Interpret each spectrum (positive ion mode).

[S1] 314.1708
297.1452	999	C14H21N2O5+ (loss of NH3)
314.1711	610	C14H24N3O5+ precursor
193.0965	462	C10H13N2O2+
211.1076	215	C10H15N2O3+
151.0867	207	C8H11N2O+
279.1340	200	C14H19N2O4+ (loss of H2O + NH3)
298.1469	156
175.0860	141
133.0764	133	C8H9N2+
296.1574	103
C14H24N3O5+; most likely C14H20N2O5 as [M+NH4]+. No structure assigned. RT = 58 s

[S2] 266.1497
137.1068	999	C8H13N2+
249.1233	444	C13H17N2O3+ (loss of NH3)
266.1492	172	C13H20N3O3+ precursor
130.0494	129	C5H8NO3+
175.0867	129	C10H11N2O+ (loss of C3H9NO2)
138.1100	123
136.0745	116	C8H10NO+
177.1019	116	C10H13N2O+ (loss of C3H7NO2)
149.1078	103	C9H13N2+
157.0943	73
C13H20N3O3+; most likely C13H19N3O3 as [M+H]+. No structure assigned. Likely class: Carboxylic acids and derivatives. RT = 60 s

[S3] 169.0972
109.0762	999	C6H9N2+ (loss of C2H4O2)
95.0628	134
93.0463	111
110.0813	111
126.0651	105
108.0826	104
139.0656	101
94.0546	95
124.0712	95
123.0919	92	C7H11N2+ (loss of CH2O2)
C8H13N2O2+; most likely C8H12N2O2 as [M+H]+. No structure assigned. RT = 62 s

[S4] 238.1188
175.0852	999	C10H11N2O+ (loss of CH5NO2)
221.0929	917	C11H13N2O3+ (loss of NH3)
147.0921	664
176.0930	612	C10H12N2O+•
193.0617	430	C9H9N2O3+ (loss of C2H7N)
121.0751	373	C7H9N2+
145.0769	287	C9H9N2+ (loss of C2H7NO3)
135.0924	264
181.0992	243
136.0736	230
Ion formula probably C11H16N3O3+. RT = 67 s

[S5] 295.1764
175.0860	999	C10H11N2O+
133.0750	541	C8H9N2+
230.1397	251
210.1212	247
193.0957	233	C10H13N2O2+
295.1719	182
192.1117	138	C10H14N3O+
165.1006	115
121.0747	89
151.0867	85	C8H11N2O+
Ion formula probably C14H23N4O3+. RT = 71 s

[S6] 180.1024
180.1020	999	C10H14NO2+ precursor
133.0518	507	C8H7NO+•
134.0968	235	C9H12N+ (loss of CH2O2)
147.0679	220	C9H9NO+•
162.0910	209	C10H12NO+ (loss of H2O)
144.0821	156
117.0705	149	C9H9+ (loss of CH5NO2)
134.0558	139
146.0598	133	C9H8NO+ (loss of CH6O)
138.0531	118
C10H14NO2+; most likely C10H13NO2 as [M+H]+. No structure assigned. RT = 73 s

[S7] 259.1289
177.1031	999	C10H13N2O+ (loss of CH6O4)
205.0964	840	C11H13N2O2+ (loss of 3 H2O)
163.0866	778	C9H11N2O+ (loss of C2H8O4)
133.0759	711	C8H9N2+
147.0898	579
175.0853	512	C10H11N2O+ (loss of CH8O4)
121.0769	508	C7H9N2+
134.0831	396	C8H10N2+•
223.1111	381
193.0972	324	C10H13N2O2+ (loss of CH6O3)
C11H19N2O5+; most likely C11H18N2O5 as [M+H]+. No structure assigned. Likely class: Diazines. RT = 73 s.
Structure candidates for C11H18N2O5 [M+H]+, most likely first: 4-[5-(2,3-dihydroxypropyl)pyrazin-2-yl]butane-1,2,3-triol, OCC(O)Cc1cnc(CC(O)C(O)CO)cn1 0.19; 4-[6-(2,3-dihydroxypropyl)pyrazin-2-yl]butane-1,2,3-triol, OCC(O)Cc1cncc(CC(O)C(O)CO)n1 0.19; not listed 0.62

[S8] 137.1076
137.1067	999	C8H13N2+ precursor
95.0606	528	C5H7N2+ (loss of C3H6)
96.0682	433
122.0841	137	C7H10N2+•
109.0793	118
135.0919	90
107.0666	80
83.0660	78
110.0657	78
96.0879	73
The ion is C8H13N2+. Possibly formed in the source. RT = 77 s

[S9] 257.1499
257.1497	999	C12H21N2O4+ precursor
153.1027	809	C8H13N2O+
239.1382	771	C12H19N2O3+ (loss of H2O)
221.1282	432	C12H17N2O2+ (loss of 2 H2O)
135.0908	431
193.0974	335	C10H13N2O2+ (loss of C2H8O2)
181.0984	303	C9H13N2O2+ (loss of C3H8O2)
121.0747	172
133.0743	154
149.1061	145	C9H13N2+
Ion formula probably C12H21N2O4+. RT = 77 s.
Structure candidates for C12H20N2O4 [M+H]+, most likely first: 4-[5-(3,4-dihydroxybutyl)pyrazin-2-yl]butane-1,2-diol, OCC(O)CCc1cnc(CCC(O)CO)cn1 0.12; not listed 0.88

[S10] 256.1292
138.0560	999	C7H8NO2+
149.0708	916	C8H9N2O+
121.0758	825	C7H9N2+
110.0611	807	C6H8NO+
147.0909	792
150.0771	729	C5H12NO4+
108.0451	663	C6H6NO+
92.0497	565	C6H6N+
133.0737	530
175.0861	462	C10H11N2O+ (loss of CH7NO3)
Ion formula probably C11H18N3O4+. RT = 92 s

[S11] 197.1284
137.1071	999	C8H13N2+ (loss of C2H4O2)
138.1102	149
123.0926	147	C7H11N2+ (loss of C3H6O2)
122.0839	143	C7H10N2+•
121.0751	140	C7H9N2+ (loss of C3H8O2)
151.1222	120	C9H15N2+ (loss of CH2O2)
166.1098	117	C9H14N2O+•
135.0916	98
197.1278	91	C10H17N2O2+ precursor
109.0745	78
C10H17N2O2+; most likely C10H16N2O2 as [M+H]+. No structure assigned. RT = 98 s

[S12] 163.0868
145.0758	999	C9H9N2+ (loss of H2O)
118.0648	435	C8H8N+ (loss of CH3NO)
119.0620	226
105.0439	205	C6H5N2+ (loss of C3H6O)
128.0493	205	C9H6N+ (loss of H2O + NH3)
129.0416	197
130.0511	182
117.0558	137
116.0474	119
144.0661	102
The ion is C9H11N2O+. Another ion of the same compound would help confirm this. RT = 111 s

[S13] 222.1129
119.0720	999	C8H9N+•
158.0957	690	C11H12N+ (loss of CH2O2 + H2O)
118.0653	620	C8H8N+
176.1068	620	C11H14NO+ (loss of CH2O2)
143.0727	336	C10H9N+•
117.0582	310	C8H7N+•
109.0738	206
149.1063	194
121.0763	185
196.1358	174
C12H16NO3+; most likely C12H15NO3 as [M+H]+. No structure assigned. RT = 149 s.
Structure candidates for C12H15NO3 [M+H]+, most likely first: 2-methyl-6-phenylmorpholine-3-carboxylic acid, CC1OC(c2ccccc2)CNC1C(=O)O 0.13; not listed 0.87

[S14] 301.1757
301.1756	999	C14H25N2O5+ precursor
223.1441	420	C12H19N2O2+ (loss of C2H6O3)
137.1074	311	C8H13N2+
283.1649	305	C14H23N2O4+ (loss of H2O)
197.1270	242	C10H17N2O2+
215.1376	187	C10H19N2O3+ (loss of C4H6O2)
179.1167	171	C10H15N2O+
253.1550	162	C13H21N2O3+ (loss of CH4O2)
209.1277	141	C11H17N2O2+ (loss of C3H8O3)
265.1539	136	C14H21N2O3+ (loss of 2 H2O)
Formula C14H24N2O5 ([M+H]+), rings plus double bonds: 4. No structure assigned. RT = 154 s

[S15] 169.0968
107.0602	999	C6H7N2+ (loss of C2H6O2)
109.0739	952
108.0672	798	C6H8N2+•
119.0606	719	C7H7N2+ (loss of CH6O2)
121.0761	578	C7H9N2+ (loss of CH4O2)
133.0753	430	C8H9N2+ (loss of 2 H2O)
139.0866	372	C7H11N2O+ (loss of CH2O)
151.0866	331	C8H11N2O+ (loss of H2O)
110.0766	320
120.0655	298
C8H13N2O2+; most likely C8H12N2O2 as [M+H]+. No structure assigned. RT = 156 s

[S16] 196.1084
196.1085	999	C9H14N3O2+ precursor
150.1020	557	C8H12N3+ (loss of CH2O2)
133.0755	436	C8H9N2+ (loss of CH5NO2)
151.1095	318	C8H13N3+•
134.0951	310
152.1161	207
91.0537	151	C7H7+
108.0813	149	C7H10N+ (loss of C2H4N2O2)
123.0782	126	C6H9N3+•
110.0709	125	C5H8N3+ (loss of C4H6O2)
The ion is C9H14N3O2+. RT = 165 s

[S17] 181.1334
147.0918	999
148.0978	293
163.1234	279	C10H15N2+ (loss of H2O)
121.0759	238	C7H9N2+ (loss of C3H8O)
94.0653	215	C6H8N+ (loss of C4H9NO)
133.0767	208	C8H9N2+ (loss of C2H8O)
124.0985	176
123.0918	159	C7H11N2+ (loss of C3H6O)
107.0586	140
96.0676	118
C10H17N2O+; most likely C10H16N2O as [M+H]+. No structure assigned. RT = 187 s

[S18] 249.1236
163.0867	999	C9H11N2O+ (loss of C4H6O2)
249.1241	440	C13H17N2O3+ precursor
145.0755	346	C9H9N2+
146.0835	251	C9H10N2+•
164.0902	108
133.0765	89	C8H9N2+
146.0604	87	C9H8NO+
147.0883	68
162.0767	65
163.1268	49
C13H17N2O3+; most likely C13H16N2O3 as [M+H]+. No structure assigned. RT = 200 s

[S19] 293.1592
203.1284	999	C11H15N4+ (loss of C3H6O3)
215.1290	929	C12H15N4+ (loss of C2H6O3)
293.1599	556	C14H21N4O3+ precursor
257.1396	527	C14H17N4O+ (loss of 2 H2O)
227.1289	333	C13H15N4+ (loss of CH6O3)
275.1479	286
135.0919	245
245.1405	244	C13H17N4O+ (loss of CH4O2)
229.1447	240	C13H17N4+ (loss of CH2O2 + H2O)
239.1291	211	C14H15N4+ (loss of 3 H2O)
C14H21N4O3+; most likely C14H20N4O3 as [M+H]+. No structure assigned. RT = 205 s

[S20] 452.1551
139.0389	999	C7H7O3+
245.0808	251	C14H13O4+
151.0386	187	C8H7O3+
123.0415	126
273.0774	104	C15H13O5+
255.0659	95	C15H11O4+
119.0493	93	C8H7O+
450.1828	93
147.0420	91
191.0847	80	C15H11+
The ion is C21H26NO10+. RT = 207 s

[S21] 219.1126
201.1007	999	C12H13N2O+ (loss of H2O)
133.0771	275	C8H9N2+ (loss of C4H6O2)
183.0913	273	C12H11N2+ (loss of 2 H2O)
159.0896	270
202.1052	235
158.0840	208	C10H10N2+•
147.0918	163
219.1152	161	C12H15N2O2+ precursor
173.1065	154	C11H13N2+ (loss of CH2O2)
107.0628	139
Ion formula probably C12H15N2O2+. RT = 209 s

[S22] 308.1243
248.1030	999	C12H14N3O3+ (loss of C2H4O2)
202.0973	826	C11H12N3O+
137.1069	779	C8H13N2+
218.0922	761	C11H12N3O2+ (loss of C3H6O3)
174.1016	710	C10H12N3+
264.1220	337
244.1052	250	C10H16N2O5+•
191.0820	229	C10H11N2O2+
119.0728	205	C8H9N+•
146.0669	204
C14H18N3O5+; most likely C14H17N3O5 as [M+H]+. No structure assigned. RT = 211 s

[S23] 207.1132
207.1124	999	C11H15N2O2+ precursor
179.1171	539	C10H15N2O+ (loss of CO)
133.0761	430	C8H9N2+ (loss of C3H6O2)
161.1074	378	C10H13N2+ (loss of CH2O2)
134.0839	248	C8H10N2+•
163.1224	175	C10H15N2+ (loss of CO2)
135.0901	169
189.1151	141
121.0759	138	C7H9N2+ (loss of C4H6O2)
146.0877	127
C11H15N2O2+; most likely C11H14N2O2 as [M+H]+. No structure assigned. RT = 219 s

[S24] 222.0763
109.0509	999	C6H7NO+•
148.0752	943	C9H10NO+ (loss of C2H2O3)
176.0706	780	C10H10NO2+ (loss of CH2O2)
107.0495	540	C7H7O+
108.0442	414	C6H6NO+
109.0270	400
120.0437	387	C7H6NO+
106.0639	386	C7H8N+
133.0748	346
134.0611	345	C8H8NO+ (loss of C3H4O3)
The ion is C11H12NO4+. RT = 224 s

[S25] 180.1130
133.0759	999	C8H9N2+ (loss of CH5NO)
121.0758	531	C7H9N2+ (loss of C2H5NO)
135.0910	244
122.0825	233
134.0793	102
107.0597	57	C6H7N2+ (loss of C3H7NO)
109.0760	49	C6H9N2+ (loss of C3H5NO)
108.0681	43
163.0859	42	C9H11N2O+ (loss of NH3)
145.0753	40
The ion is C9H14N3O+. RT = 229 s

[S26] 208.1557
149.1075	999	C9H13N2+ (loss of CH5N3)
108.0677	138	C6H8N2+•
107.0604	135	C6H7N2+
150.1108	122
125.0706	62
133.0758	57	C8H9N2+ (loss of C2H9N3)
134.0831	44
121.0759	39
109.0730	15
191.1289	13
C10H18N5+; most likely C10H17N5 as [M+H]+. No structure assigned. RT = 231 s

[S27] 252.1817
193.1338	999	C11H17N2O+ (loss of CH5N3)
175.1223	481	C11H15N2+ (loss of CH7N3O)
163.1229	289	C10H15N2+ (loss of C2H7N3O)
147.0910	134
162.1134	119
218.1289	115
161.1075	102	C10H13N2+ (loss of C2H9N3O)
194.1364	100
176.1263	93
120.0803	85	C8H10N+
C12H22N5O+; most likely C12H21N5O as [M+H]+. No structure assigned. RT = 234 s

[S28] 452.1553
139.0388	999	C7H7O3+
290.1009	279	C15H16NO5+
272.0908	260	C15H14NO4+
140.0441	164
273.0767	146	C15H13O5+
121.0280	137	C7H5O2+
245.0776	120
194.0814	118	C10H12NO3+
134.0595	117	C8H8NO+
152.0703	115	C8H10NO2+
The ion is C21H26NO10+. Likely class: Flavonoids. RT = 235 s

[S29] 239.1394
175.1232	999	C11H15N2+ (loss of CH2O2 + H2O)
107.0605	616	C6H7N2+
221.1285	519	C12H17N2O2+ (loss of H2O)
176.1271	196
147.0909	145
119.0602	131	C7H7N2+
222.1309	110
124.9908	106
133.0755	104	C8H9N2+
161.1071	78	C10H13N2+ (loss of C2H6O3)
C12H19N2O3+; most likely C12H18N2O3 as [M+H]+. No structure assigned. RT = 257 s

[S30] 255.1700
219.1493	999	C13H19N2O+ (loss of 2 H2O)
165.1377	897	C10H17N2+ (loss of C3H6O3)
177.1385	866	C11H17N2+ (loss of C2H6O3)
191.1533	721	C12H19N2+ (loss of CH2O2 + H2O)
255.1714	545	C13H23N2O3+ precursor
148.0988	440	C9H12N2+•
122.0834	431	C7H10N2+•
237.1609	348	C13H21N2O2+ (loss of H2O)
147.0910	324
176.0958	320
C13H23N2O3+; most likely C13H22N2O3 as [M+H]+. No structure assigned. RT = 296 s

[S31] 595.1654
271.0618	999	C15H11O5+
147.0434	268	C9H7O2+
177.0537	225	C10H9O3+
272.0639	206
433.1096	206	C21H21O10+
593.2198	139
202.0898	132
162.1118	120
593.3235	117
210.0738	116
The ion is C27H31O15+. RT = 302 s

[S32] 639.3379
639.3410	999	C37H46F3N2O4+ precursor
222.1124	838
293.1884	415
219.1466	370
147.0433	267	C9H7O2+
223.1156	228
621.3250	216	C37H44F3N2O3+ (loss of H2O)
291.1726	207
271.0585	204	C13H10F3O3+
294.1898	147
Ion C37H46F3N2O4+; neutral C37H45F3N2O4, RDBE 15; structure open. RT = 304 s

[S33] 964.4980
325.1128	999	C12H21O10+
145.0499	608	C6H9O4+
163.0595	580	C6H11O5+
281.2456	539	C18H33O2+
263.2385	260	C18H31O+
487.1566	172
326.1109	171	C26H14+•
99.0456	142
127.0336	138
289.0922	134	C12H17O8+
The ion is C42H78NO23+. Another ion of the same compound would help confirm this. RT = 390 s

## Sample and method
Species: Solanum tuberosum
Acquired on: maXis Impact
Strain: Mountain Rose
Flesh color: Red
Treatment: Chips
Material: potato tuber
Method: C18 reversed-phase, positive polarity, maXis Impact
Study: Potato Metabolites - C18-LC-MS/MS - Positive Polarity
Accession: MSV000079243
